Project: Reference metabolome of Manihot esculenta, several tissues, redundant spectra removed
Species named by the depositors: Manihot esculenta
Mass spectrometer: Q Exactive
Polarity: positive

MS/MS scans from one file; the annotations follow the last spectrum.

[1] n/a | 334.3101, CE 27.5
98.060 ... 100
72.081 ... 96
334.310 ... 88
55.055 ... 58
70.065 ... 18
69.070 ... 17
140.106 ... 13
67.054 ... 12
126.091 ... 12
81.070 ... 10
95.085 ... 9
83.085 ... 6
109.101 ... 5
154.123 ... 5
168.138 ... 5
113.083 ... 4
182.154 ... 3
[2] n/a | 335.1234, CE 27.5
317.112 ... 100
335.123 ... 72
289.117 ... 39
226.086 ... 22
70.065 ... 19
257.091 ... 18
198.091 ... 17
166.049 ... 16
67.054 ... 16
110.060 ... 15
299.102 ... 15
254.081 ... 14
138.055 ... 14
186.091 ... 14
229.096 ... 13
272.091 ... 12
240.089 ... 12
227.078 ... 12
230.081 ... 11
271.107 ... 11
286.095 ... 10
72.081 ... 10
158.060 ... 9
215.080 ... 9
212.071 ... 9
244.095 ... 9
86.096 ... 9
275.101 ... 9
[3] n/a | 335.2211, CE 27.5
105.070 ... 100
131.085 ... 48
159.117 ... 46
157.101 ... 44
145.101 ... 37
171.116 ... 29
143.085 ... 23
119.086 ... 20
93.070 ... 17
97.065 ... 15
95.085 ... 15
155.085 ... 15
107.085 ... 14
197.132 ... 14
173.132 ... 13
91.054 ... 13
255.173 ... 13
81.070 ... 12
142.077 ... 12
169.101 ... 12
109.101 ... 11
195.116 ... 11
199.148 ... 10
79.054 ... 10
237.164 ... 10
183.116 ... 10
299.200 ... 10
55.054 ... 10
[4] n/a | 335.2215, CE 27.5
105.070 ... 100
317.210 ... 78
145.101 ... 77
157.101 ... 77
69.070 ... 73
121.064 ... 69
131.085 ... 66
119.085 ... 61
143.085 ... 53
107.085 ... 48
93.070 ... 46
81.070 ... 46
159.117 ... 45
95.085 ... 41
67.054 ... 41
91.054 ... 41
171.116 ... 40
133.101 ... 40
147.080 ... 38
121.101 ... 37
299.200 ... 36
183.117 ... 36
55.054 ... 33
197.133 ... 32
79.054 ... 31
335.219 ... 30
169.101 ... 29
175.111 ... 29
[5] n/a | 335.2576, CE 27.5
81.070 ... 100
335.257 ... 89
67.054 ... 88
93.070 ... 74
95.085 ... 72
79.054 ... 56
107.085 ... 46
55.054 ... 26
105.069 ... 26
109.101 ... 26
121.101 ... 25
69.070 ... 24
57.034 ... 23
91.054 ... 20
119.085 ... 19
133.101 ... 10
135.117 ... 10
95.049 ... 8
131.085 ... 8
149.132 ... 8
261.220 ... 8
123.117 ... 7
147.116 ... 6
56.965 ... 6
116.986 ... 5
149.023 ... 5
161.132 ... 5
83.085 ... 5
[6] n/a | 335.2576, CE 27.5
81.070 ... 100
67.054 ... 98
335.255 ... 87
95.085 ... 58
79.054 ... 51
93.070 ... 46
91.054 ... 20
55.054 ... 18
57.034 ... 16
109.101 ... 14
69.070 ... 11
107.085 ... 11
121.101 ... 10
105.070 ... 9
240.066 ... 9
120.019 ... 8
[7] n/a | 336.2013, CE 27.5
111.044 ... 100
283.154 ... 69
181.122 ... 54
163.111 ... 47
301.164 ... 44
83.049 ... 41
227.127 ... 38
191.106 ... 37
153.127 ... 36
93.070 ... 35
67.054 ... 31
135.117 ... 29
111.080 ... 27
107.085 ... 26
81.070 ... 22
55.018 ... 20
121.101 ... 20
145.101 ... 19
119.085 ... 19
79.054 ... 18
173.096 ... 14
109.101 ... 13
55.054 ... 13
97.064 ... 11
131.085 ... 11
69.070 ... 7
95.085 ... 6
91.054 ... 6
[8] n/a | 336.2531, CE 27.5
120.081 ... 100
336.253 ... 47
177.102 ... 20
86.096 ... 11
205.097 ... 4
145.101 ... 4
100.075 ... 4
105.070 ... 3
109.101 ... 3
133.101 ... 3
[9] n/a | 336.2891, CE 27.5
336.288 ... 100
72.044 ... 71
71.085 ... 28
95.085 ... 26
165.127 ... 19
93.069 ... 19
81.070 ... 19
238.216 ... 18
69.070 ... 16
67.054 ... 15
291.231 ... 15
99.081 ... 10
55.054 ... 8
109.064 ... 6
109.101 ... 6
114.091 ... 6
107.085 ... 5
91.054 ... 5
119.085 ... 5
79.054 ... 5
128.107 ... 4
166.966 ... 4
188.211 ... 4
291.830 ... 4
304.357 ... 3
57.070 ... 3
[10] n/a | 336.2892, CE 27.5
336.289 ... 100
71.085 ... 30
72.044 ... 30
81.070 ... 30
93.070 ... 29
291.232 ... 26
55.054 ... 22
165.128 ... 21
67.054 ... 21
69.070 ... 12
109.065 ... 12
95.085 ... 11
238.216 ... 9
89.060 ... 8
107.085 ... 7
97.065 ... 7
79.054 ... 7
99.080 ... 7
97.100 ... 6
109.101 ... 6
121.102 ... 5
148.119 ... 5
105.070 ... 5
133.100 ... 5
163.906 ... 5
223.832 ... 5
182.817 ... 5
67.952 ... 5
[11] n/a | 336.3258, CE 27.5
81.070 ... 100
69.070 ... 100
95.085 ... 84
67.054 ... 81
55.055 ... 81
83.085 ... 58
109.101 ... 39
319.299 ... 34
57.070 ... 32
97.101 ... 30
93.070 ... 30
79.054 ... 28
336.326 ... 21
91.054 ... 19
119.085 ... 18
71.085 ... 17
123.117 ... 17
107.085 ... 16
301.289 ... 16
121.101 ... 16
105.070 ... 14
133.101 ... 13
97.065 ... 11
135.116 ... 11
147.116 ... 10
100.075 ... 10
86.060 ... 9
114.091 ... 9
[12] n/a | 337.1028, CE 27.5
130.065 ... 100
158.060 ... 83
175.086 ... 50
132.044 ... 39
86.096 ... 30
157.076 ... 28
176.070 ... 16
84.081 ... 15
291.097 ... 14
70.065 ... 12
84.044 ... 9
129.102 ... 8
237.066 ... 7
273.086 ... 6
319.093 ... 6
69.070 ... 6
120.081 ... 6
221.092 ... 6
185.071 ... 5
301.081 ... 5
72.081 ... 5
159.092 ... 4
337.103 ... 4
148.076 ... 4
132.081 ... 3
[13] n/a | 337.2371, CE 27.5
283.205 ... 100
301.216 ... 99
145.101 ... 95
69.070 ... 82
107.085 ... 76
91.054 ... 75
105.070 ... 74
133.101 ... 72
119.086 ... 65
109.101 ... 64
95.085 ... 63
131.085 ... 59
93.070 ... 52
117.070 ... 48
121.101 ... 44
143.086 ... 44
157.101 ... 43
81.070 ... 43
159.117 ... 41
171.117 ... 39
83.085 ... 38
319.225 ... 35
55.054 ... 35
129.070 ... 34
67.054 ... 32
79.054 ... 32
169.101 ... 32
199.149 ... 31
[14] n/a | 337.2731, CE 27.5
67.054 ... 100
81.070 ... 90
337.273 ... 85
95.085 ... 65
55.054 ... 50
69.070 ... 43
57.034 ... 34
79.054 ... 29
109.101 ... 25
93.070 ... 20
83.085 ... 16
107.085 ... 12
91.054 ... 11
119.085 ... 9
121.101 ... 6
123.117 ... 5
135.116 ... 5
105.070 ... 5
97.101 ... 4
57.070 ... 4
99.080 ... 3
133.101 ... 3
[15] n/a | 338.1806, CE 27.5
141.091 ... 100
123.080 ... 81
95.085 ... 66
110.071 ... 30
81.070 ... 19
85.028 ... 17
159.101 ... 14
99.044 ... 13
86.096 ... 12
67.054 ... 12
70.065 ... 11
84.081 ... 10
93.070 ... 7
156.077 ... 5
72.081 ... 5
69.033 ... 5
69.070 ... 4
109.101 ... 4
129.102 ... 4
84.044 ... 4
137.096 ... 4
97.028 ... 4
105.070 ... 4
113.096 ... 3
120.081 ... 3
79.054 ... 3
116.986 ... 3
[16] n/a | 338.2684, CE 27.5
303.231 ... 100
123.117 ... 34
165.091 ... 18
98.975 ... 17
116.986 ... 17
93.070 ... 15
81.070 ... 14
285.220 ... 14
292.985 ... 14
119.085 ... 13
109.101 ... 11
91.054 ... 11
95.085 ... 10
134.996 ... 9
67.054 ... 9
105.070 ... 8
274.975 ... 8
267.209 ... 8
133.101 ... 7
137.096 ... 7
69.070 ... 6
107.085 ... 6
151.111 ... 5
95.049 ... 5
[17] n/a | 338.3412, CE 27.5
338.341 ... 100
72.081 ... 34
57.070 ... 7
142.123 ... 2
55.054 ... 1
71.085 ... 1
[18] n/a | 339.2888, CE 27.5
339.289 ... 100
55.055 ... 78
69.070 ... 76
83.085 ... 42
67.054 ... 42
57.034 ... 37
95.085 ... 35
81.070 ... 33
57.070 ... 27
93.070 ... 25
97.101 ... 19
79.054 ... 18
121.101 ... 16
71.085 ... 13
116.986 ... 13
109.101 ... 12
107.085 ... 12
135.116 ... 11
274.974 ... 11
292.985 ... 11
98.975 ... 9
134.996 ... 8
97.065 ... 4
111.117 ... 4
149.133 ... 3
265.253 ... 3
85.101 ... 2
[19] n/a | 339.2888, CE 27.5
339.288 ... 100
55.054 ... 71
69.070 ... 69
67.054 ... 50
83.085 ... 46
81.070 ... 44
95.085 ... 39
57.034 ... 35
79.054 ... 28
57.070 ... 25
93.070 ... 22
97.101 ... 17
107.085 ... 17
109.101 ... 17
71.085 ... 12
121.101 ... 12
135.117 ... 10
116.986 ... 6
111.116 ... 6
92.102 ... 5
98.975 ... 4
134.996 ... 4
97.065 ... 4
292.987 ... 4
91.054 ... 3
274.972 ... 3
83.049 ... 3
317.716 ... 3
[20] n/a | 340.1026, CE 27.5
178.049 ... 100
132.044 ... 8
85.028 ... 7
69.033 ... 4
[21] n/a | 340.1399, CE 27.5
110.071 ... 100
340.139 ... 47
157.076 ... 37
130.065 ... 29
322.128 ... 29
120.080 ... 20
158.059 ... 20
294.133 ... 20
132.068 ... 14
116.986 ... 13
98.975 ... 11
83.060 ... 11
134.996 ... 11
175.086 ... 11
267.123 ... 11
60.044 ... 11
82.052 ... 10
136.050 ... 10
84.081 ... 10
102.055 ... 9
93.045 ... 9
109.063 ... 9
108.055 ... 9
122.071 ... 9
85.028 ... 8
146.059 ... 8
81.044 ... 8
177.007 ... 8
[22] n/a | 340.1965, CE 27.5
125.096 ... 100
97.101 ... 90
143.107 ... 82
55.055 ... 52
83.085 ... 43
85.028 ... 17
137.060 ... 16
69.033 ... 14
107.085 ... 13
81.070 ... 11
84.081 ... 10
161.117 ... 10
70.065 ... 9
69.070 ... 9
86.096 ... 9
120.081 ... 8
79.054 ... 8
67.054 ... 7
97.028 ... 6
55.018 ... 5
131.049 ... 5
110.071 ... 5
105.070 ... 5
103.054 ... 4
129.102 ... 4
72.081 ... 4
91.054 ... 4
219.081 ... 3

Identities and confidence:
1 (334.3101): Ion formula C22H40NO+; adduct and structure open. Likely class: Pyrrolidines.
Assigned peaks: 334.310: C22H40NO+ precursor; 168.138: C10H18NO+; 154.123: C9H16NO+; 140.106: C8H14NO+; 126.091: C7H12NO+; 109.101: C8H13+; 98.060: C5H8NO+; 95.085: C7H11+; 83.085: C6H11+; 81.070: C6H9+; 72.081: C4H10N+; 70.065: C4H8N+; 69.070: C5H9+; 67.054: C5H7+; 55.055: C4H7+
2 (335.1234): Likely formula C16H18N2O6 ([M+H]+, ion C16H19N2O6+).
Assigned peaks: 335.123: C16H19N2O6+ precursor; 317.112: C16H17N2O5+ (loss of H2O); 299.102: C16H15N2O4+ (loss of 2 H2O); 289.117: C15H17N2O4+ (loss of CH2O2); 286.095: C15H14N2O4+•; 275.101: C14H15N2O4+ (loss of C2H4O2); 272.091: C15H14NO4+ (loss of CH5NO2); 271.107: C15H15N2O3+ (loss of CH2O2 + H2O); 257.091: C14H13N2O3+ (loss of C2H6O3); 254.081: C15H12NO3+ (loss of CH7NO3); 244.095: C14H14NO3+ (loss of C2H5NO3); 240.089: C14H12N2O2+•; 230.081: C13H12NO3+; 229.096: C13H13N2O2+; 227.078: C10H13NO5+•; 226.086: C14H12NO2+; 198.091: C13H12NO+; 186.091: C12H12NO+; 166.049: C8H8NO3+; 158.060: C10H8NO+; 138.055: C7H8NO2+; 110.060: C6H8NO+; 86.096: C5H12N+; 72.081: C4H10N+; 70.065: C4H8N+; 67.054: C5H7+
3 (335.2211): Ion formula C20H31O4+; adduct and structure open.
Assigned peaks: 299.200: C20H27O2+ (loss of 2 H2O); 255.173: C18H23O+ (loss of C2H8O3); 237.164: C18H21+ (loss of C2H10O4); 199.148: C15H19+; 183.116: C14H15+; 173.132: C13H17+; 171.116: C13H15+; 169.101: C13H13+; 159.117: C12H15+; 157.101: C12H13+; 155.085: C12H11+; 145.101: C11H13+; 143.085: C11H11+; 142.077: C11H10+•; 131.085: C10H11+; 119.086: C9H11+; 109.101: C8H13+; 107.085: C8H11+; 105.070: C8H9+; 97.065: C6H9O+; 95.085: C7H11+; 93.070: C7H9+; 91.054: C7H7+; 81.070: C6H9+; 79.054: C6H7+; 55.054: C4H7+
4 (335.2215): Ion formula C20H31O4+; adduct and structure open.
Assigned peaks: 335.219: C20H31O4+ precursor; 317.210: C20H29O3+ (loss of H2O); 299.200: C20H27O2+ (loss of 2 H2O); 183.117: C14H15+; 175.111: C12H15O+; 171.116: C13H15+; 169.101: C13H13+; 159.117: C12H15+; 157.101: C12H13+; 147.080: C10H11O+; 145.101: C11H13+; 143.085: C11H11+; 133.101: C10H13+; 131.085: C10H11+; 121.101: C9H13+; 121.064: C8H9O+; 119.085: C9H11+; 107.085: C8H11+; 105.070: C8H9+; 95.085: C7H11+; 93.070: C7H9+; 91.054: C7H7+; 81.070: C6H9+; 79.054: C6H7+; 69.070: C5H9+; 67.054: C5H7+; 55.054: C4H7+
5 (335.2576): Ion formula C21H35O3+; adduct and structure open.
Assigned peaks: 335.257: C21H35O3+ precursor; 161.132: C12H17+; 149.132: C11H17+; 147.116: C11H15+; 135.117: C10H15+; 133.101: C10H13+; 131.085: C10H11+; 123.117: C9H15+; 121.101: C9H13+; 119.085: C9H11+; 109.101: C8H13+; 107.085: C8H11+; 105.069: C8H9+; 95.085: C7H11+; 95.049: C6H7O+; 93.070: C7H9+; 91.054: C7H7+; 83.085: C6H11+; 81.070: C6H9+; 79.054: C6H7+; 69.070: C5H9+; 67.054: C5H7+; 57.034: C3H5O+; 55.054: C4H7+
6 (335.2576): Ion formula C21H35O3+; adduct and structure open.
Assigned peaks: 335.255: C21H35O3+ precursor; 121.101: C9H13+; 109.101: C8H13+; 107.085: C8H11+; 105.070: C8H9+; 95.085: C7H11+; 93.070: C7H9+; 91.054: C7H7+; 81.070: C6H9+; 79.054: C6H7+; 69.070: C5H9+; 67.054: C5H7+; 57.034: C3H5O+; 55.054: C4H7+
7 (336.2013): Likely formula C15H26O7 ([M+NH4]+, ion C15H30NO7+).
Assigned peaks: 301.164: C15H25O6+ (loss of H2O + NH3); 283.154: C15H23O5+ (loss of 2 H2O + NH3); 227.127: C12H19O4+; 191.106: C12H15O2+; 181.122: C11H17O2+; 173.096: C12H13O+; 163.111: C11H15O+; 153.127: C10H17O+; 145.101: C11H13+; 135.117: C10H15+; 131.085: C10H11+; 121.101: C9H13+; 119.085: C9H11+; 111.080: C7H11O+; 111.044: C6H7O2+; 109.101: C8H13+; 107.085: C8H11+; 97.064: C6H9O+; 95.085: C7H11+; 93.070: C7H9+; 91.054: C7H7+; 83.049: C5H7O+; 81.070: C6H9+; 79.054: C6H7+; 69.070: C5H9+; 67.054: C5H7+; 55.054: C4H7+; 55.018: C3H3O+
8 (336.2531): Formula only (level 4): ion C20H34NO3+; adduct uncertain.
Assigned peaks: 336.253: C20H34NO3+ precursor; 145.101: C11H13+; 120.081: C8H10N+; 86.096: C5H12N+
9 (336.2891): Ion formula C21H38NO2+; adduct and structure open.
Assigned peaks: 336.288: C21H38NO2+ precursor; 291.231: C19H31O2+ (loss of C2H7N); 238.216: C15H28NO+ (loss of C6H10O); 165.127: C11H17O+; 128.107: C7H14NO+; 119.085: C9H11+; 114.091: C6H12NO+; 109.101: C8H13+; 109.064: C7H9O+; 107.085: C8H11+; 99.081: C6H11O+; 95.085: C7H11+; 93.069: C7H9+; 91.054: C7H7+; 81.070: C6H9+; 79.054: C6H7+; 72.044: C3H6NO+; 71.085: C5H11+; 69.070: C5H9+; 67.054: C5H7+; 57.070: C4H9+; 55.054: C4H7+
10 (336.2892): Ion formula C21H38NO2+; adduct and structure open.
Assigned peaks: 336.289: C21H38NO2+ precursor; 291.232: C19H31O2+ (loss of C2H7N); 238.216: C15H28NO+ (loss of C6H10O); 165.128: C11H17O+; 133.100: C10H13+; 121.102: C9H13+; 109.101: C8H13+; 109.065: C7H9O+; 107.085: C8H11+; 105.070: C8H9+; 99.080: C6H11O+; 97.100: C7H13+; 97.065: C6H9O+; 95.085: C7H11+; 93.070: C7H9+; 81.070: C6H9+; 79.054: C6H7+; 72.044: C3H6NO+; 71.085: C5H11+; 69.070: C5H9+; 67.054: C5H7+; 55.054: C4H7+
11 (336.3258): Ion formula C22H42NO+; adduct and structure open.
Assigned peaks: 336.326: C22H42NO+ precursor; 319.299: C22H39O+ (loss of NH3); 301.289: C22H37+ (loss of H2O + NH3); 147.116: C11H15+; 135.116: C10H15+; 133.101: C10H13+; 123.117: C9H15+; 121.101: C9H13+; 119.085: C9H11+; 114.091: C6H12NO+; 109.101: C8H13+; 107.085: C8H11+; 105.070: C8H9+; 100.075: C5H10NO+; 97.101: C7H13+; 97.065: C6H9O+; 95.085: C7H11+; 93.070: C7H9+; 91.054: C7H7+; 86.060: C4H8NO+; 83.085: C6H11+; 81.070: C6H9+; 79.054: C6H7+; 71.085: C5H11+; 69.070: C5H9+; 67.054: C5H7+; 57.070: C4H9+; 55.055: C4H7+
12 (337.1028): Likely formula C15H16N2O7 ([M+H]+, ion C15H17N2O7+). Likely class: Carboxylic acids and derivatives.
Assigned peaks: 337.103: C15H17N2O7+ precursor; 319.093: C15H15N2O6+ (loss of H2O); 301.081: C15H13N2O5+ (loss of 2 H2O); 291.097: C14H15N2O5+ (loss of CH2O2); 273.086: C14H13N2O4+ (loss of CH2O2 + H2O); 237.066: C14H9N2O2+; 221.092: C11H13N2O3+; 185.071: C11H9N2O+; 176.070: C10H10NO2+; 175.086: C10H11N2O+; 159.092: C10H11N2+; 158.060: C10H8NO+; 157.076: C10H9N2+; 132.044: C8H6NO+; 130.065: C9H8N+; 120.081: C8H10N+; 86.096: C5H12N+; 84.081: C5H10N+; 84.044: C4H6NO+; 72.081: C4H10N+; 70.065: C4H8N+; 69.070: C5H9+
13 (337.2371): Ion formula C20H33O4+; adduct and structure open.
Assigned peaks: 319.225: C20H31O3+ (loss of H2O); 301.216: C20H29O2+ (loss of 2 H2O); 283.205: C20H27O+ (loss of 3 H2O); 171.117: C13H15+; 169.101: C13H13+; 159.117: C12H15+; 157.101: C12H13+; 145.101: C11H13+; 143.086: C11H11+; 133.101: C10H13+; 131.085: C10H11+; 129.070: C10H9+; 121.101: C9H13+; 119.086: C9H11+; 117.070: C9H9+; 109.101: C8H13+; 107.085: C8H11+; 105.070: C8H9+; 95.085: C7H11+; 93.070: C7H9+; 91.054: C7H7+; 83.085: C6H11+; 81.070: C6H9+; 79.054: C6H7+; 69.070: C5H9+; 67.054: C5H7+; 55.054: C4H7+
14 (337.2731): Ion formula C21H37O3+; adduct and structure open.
Assigned peaks: 337.273: C21H37O3+ precursor; 135.116: C10H15+; 123.117: C9H15+; 121.101: C9H13+; 119.085: C9H11+; 109.101: C8H13+; 107.085: C8H11+; 105.070: C8H9+; 97.101: C7H13+; 95.085: C7H11+; 93.070: C7H9+; 91.054: C7H7+; 83.085: C6H11+; 81.070: C6H9+; 79.054: C6H7+; 69.070: C5H9+; 67.054: C5H7+; 57.034: C3H5O+; 55.054: C4H7+
15 (338.1806): Likely formula C14H24O8 ([M+NH4]+, ion C14H28NO8+).
Assigned peaks: 159.101: C8H15O3+; 141.091: C8H13O2+; 123.080: C8H11O+; 109.101: C8H13+; 99.044: C5H7O2+; 95.085: C7H11+; 93.070: C7H9+; 85.028: C4H5O2+; 81.070: C6H9+; 69.070: C5H9+; 69.033: C4H5O+; 67.054: C5H7+
16 (338.2684): Likely formula C20H32O3 ([M+NH4]+, ion C20H36NO3+).
Assigned peaks: 303.231: C20H31O2+ (loss of H2O + NH3); 285.220: C20H29O+ (loss of 2 H2O + NH3); 165.091: C10H13O2+; 151.111: C10H15O+; 137.096: C9H13O+; 133.101: C10H13+; 123.117: C9H15+; 119.085: C9H11+; 109.101: C8H13+; 107.085: C8H11+; 105.070: C8H9+; 95.085: C7H11+; 95.049: C6H7O+; 93.070: C7H9+; 91.054: C7H7+; 81.070: C6H9+; 69.070: C5H9+; 67.054: C5H7+
17 (338.3412): Likely formula C22H43NO ([M+H]+, ion C22H44NO+). Likely class: Pyrrolidines.
Assigned peaks: 338.341: C22H44NO+ precursor; 142.123: C8H16NO+; 72.081: C4H10N+; 57.070: C4H9+
18 (339.2888): Likely formula C21H40O4 ([M+H-H2O]+, ion C21H39O3+). Likely class: Glycerolipids.
Assigned peaks: 339.289: C21H39O3+ precursor; 149.133: C11H17+; 135.116: C10H15+; 121.101: C9H13+; 111.117: C8H15+; 109.101: C8H13+; 107.085: C8H11+; 97.101: C7H13+; 97.065: C6H9O+; 95.085: C7H11+; 93.070: C7H9+; 83.085: C6H11+; 81.070: C6H9+; 79.054: C6H7+; 71.085: C5H11+; 69.070: C5H9+; 67.054: C5H7+; 57.070: C4H9+; 57.034: C3H5O+; 55.055: C4H7+
19 (339.2888): Likely formula C21H40O4 ([M+H-H2O]+, ion C21H39O3+). Likely class: Glycerolipids.
Assigned peaks: 339.288: C21H39O3+ precursor; 135.117: C10H15+; 121.101: C9H13+; 111.116: C8H15+; 109.101: C8H13+; 107.085: C8H11+; 97.101: C7H13+; 97.065: C6H9O+; 95.085: C7H11+; 93.070: C7H9+; 91.054: C7H7+; 83.085: C6H11+; 83.049: C5H7O+; 81.070: C6H9+; 79.054: C6H7+; 71.085: C5H11+; 69.070: C5H9+; 67.054: C5H7+; 57.070: C4H9+; 57.034: C3H5O+; 55.054: C4H7+
20 (340.1026): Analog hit: Esculin | O=c1ccc2cc(OC3OC(CO)C(O)C(O)C3O)c(O)cc2o1 | [M+H]+ | delta -0.9840 | +HN -O. That gives C15H17NO8 ([M+H]+). Treat the relationship as a lead only.
Assigned peaks: 178.049: C9H8NO3+; 132.044: C8H6NO+; 85.028: C4H5O2+; 69.033: C4H5O+
21 (340.1399): Likely formula C17H17N5O3 ([M+H]+, ion C17H18N5O3+).
Assigned peaks: 340.139: C17H18N5O3+ precursor; 322.128: C17H16N5O2+ (loss of H2O); 294.133: C16H16N5O+ (loss of CH2O2); 267.123: C15H15N4O+ (loss of C2H3NO2); 175.086: C10H11N2O+; 158.059: C10H8NO+; 157.076: C10H9N2+; 146.059: C9H8NO+; 136.050: C6H6N3O+; 132.068: C8H8N2+•; 130.065: C9H8N+; 122.071: C6H8N3+; 120.080: C8H10N+; 110.071: C5H8N3+; 108.055: C5H6N3+; 102.055: C4H8NO2+; 93.045: C5H5N2+; 85.028: C4H5O2+; 84.081: C5H10N+; 83.060: C4H7N2+; 81.044: C4H5N2+; 60.044: C2H6NO+
22 (340.1965): Likely formula C14H26O8 ([M+NH4]+, ion C14H30NO8+). Likely class: Fatty Acyls.
Assigned peaks: 161.117: C8H17O3+; 143.107: C8H15O2+; 137.060: C8H9O2+; 131.049: C9H7O+; 125.096: C8H13O+; 107.085: C8H11+; 105.070: C8H9+; 103.054: C8H7+; 97.101: C7H13+; 97.028: C5H5O2+; 85.028: C4H5O2+; 83.085: C6H11+; 81.070: C6H9+; 79.054: C6H7+; 69.070: C5H9+; 69.033: C4H5O+; 67.054: C5H7+; 55.055: C4H7+; 55.018: C3H3O+
